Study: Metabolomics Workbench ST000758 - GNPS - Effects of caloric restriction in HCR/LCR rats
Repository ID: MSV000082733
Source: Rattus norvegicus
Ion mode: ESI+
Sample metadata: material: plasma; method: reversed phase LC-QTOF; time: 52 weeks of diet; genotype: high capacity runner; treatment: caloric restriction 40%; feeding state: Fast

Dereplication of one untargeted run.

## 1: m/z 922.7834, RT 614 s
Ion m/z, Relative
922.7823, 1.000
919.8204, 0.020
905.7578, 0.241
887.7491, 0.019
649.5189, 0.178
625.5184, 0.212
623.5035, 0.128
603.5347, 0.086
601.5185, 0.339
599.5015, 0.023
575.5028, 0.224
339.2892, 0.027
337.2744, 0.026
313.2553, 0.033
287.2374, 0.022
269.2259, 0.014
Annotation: [M+NH4]+ of TG 56:7, C59H100O6 (rule-based lipid annotation).

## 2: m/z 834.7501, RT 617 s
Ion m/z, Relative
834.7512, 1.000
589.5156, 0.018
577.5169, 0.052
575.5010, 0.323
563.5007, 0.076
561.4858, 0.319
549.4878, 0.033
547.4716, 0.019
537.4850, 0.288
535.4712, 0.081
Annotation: triacylglycerol; TG 49:2; C52H96O6; [M+NH4]+.

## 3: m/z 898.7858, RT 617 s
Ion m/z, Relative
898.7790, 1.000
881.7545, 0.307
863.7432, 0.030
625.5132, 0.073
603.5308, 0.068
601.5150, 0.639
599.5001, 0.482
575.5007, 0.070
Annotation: Lipid: TG 54:5 (C57H100O6, [M+NH4]+).

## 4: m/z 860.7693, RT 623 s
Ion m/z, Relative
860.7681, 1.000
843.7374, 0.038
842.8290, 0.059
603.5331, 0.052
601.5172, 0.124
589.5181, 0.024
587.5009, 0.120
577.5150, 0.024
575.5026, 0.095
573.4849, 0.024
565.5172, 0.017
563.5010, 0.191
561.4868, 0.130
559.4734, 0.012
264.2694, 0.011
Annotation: Lipid: TG 51:3 (C54H98O6, [M+NH4]+). Sum composition; the individual chains are not resolved.

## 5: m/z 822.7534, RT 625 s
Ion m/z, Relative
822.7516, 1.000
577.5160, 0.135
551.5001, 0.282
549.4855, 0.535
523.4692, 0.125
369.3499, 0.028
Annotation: Main product ions: 577.5160 C37H69O4+, 551.5001 C35H67O4+, 549.4855 C35H65O4+, 523.4692 C33H63O4+, 369.3499 C27H45+. Lipid: TG 48:1 (C51H96O6, [M+NH4]+). Only the total of carbons and double bonds is known.

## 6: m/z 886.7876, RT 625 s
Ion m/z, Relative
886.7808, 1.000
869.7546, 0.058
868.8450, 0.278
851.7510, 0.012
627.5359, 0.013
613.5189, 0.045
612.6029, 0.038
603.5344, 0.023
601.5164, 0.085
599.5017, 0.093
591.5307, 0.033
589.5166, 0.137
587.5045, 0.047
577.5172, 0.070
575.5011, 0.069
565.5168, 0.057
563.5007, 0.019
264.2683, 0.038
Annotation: [M+NH4]+ of TG 53:4, C56H100O6 (rule-based lipid annotation). Sum composition; the individual chains are not resolved.

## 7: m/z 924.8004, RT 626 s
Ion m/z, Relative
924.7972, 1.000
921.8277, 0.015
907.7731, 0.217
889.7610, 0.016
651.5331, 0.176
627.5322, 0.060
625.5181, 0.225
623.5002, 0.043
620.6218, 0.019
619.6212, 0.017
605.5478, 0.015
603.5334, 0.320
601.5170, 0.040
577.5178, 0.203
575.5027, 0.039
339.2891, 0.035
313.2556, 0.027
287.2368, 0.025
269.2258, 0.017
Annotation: Lipid: TG 56:6 (C59H102O6, [M+NH4]+).

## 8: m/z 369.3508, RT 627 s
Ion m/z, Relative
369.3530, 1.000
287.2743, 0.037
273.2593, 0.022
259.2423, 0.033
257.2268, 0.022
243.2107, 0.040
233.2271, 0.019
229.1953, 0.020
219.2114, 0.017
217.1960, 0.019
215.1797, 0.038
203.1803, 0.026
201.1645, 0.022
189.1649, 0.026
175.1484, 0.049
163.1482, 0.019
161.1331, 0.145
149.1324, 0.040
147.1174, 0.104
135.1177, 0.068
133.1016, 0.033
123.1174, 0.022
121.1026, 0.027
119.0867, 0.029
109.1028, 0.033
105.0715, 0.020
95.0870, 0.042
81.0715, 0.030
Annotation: Composition C27H45+; not identified further. Class: Steroids and steroid derivatives. Estimated probability 1.00.

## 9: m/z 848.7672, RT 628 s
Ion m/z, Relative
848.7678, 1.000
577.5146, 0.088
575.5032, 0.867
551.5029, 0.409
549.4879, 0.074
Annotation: Peaks explained: 575.5032 C37H67O4+, 551.5029 C35H67O4+, 549.4879 C35H65O4+. triacylglycerol; TG 50:2; C53H98O6; [M+NH4]+. Only the total of carbons and double bonds is known.

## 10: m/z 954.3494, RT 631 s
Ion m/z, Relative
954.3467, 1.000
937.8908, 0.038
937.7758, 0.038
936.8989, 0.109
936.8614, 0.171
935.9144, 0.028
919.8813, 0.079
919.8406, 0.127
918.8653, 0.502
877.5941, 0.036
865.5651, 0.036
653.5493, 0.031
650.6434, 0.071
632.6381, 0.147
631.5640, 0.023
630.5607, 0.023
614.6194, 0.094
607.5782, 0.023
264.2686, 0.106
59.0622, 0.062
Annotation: Unknown.

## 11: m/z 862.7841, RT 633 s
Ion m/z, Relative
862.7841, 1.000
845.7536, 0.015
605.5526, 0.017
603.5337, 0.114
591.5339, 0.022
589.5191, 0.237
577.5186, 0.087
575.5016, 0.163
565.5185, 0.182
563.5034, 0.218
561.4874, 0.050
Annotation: [M+NH4]+ of TG 51:2, C54H100O6 (rule-based lipid annotation). Only the total of carbons and double bonds is known.

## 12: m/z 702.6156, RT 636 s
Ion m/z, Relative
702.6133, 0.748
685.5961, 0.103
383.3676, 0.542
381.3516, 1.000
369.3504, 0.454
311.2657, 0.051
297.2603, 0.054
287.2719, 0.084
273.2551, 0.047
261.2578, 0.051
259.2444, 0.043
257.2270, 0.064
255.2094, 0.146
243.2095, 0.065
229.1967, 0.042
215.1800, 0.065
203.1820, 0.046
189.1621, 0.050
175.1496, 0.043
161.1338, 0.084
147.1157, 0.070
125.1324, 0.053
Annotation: Fragment formulas: 685.5961 C48H77O2+, 383.3676 C28H47+, 381.3516 C28H45+, 369.3504 C27H45+, 287.2719 C21H35+, 255.2094 C19H27+. [M+NH4]+ of C48H76O2: SE 28:1/20:5, CCC=CCC=CCC=CCC=CCC=CCCCC(=O)OC1CCC2(C)C(=CCC3C2CCC2(C)C(C(C)CCC(C)C(C)C)CCC32)C1, or an isomer much like it. Class: Steroids and steroid derivatives. Estimated probability 0.93.
Structure candidates for C48H76O2 [M+NH4]+, most likely first: SE 28:1/20:5, CCC=CCC=CCC=CCC=CCC=CCCCC(=O)OC1CCC2(C)C(=CCC3C2CCC2(C)C(C(C)CCC(C)C(C)C)CCC32)C1, p=0.46; none of these, p=0.54
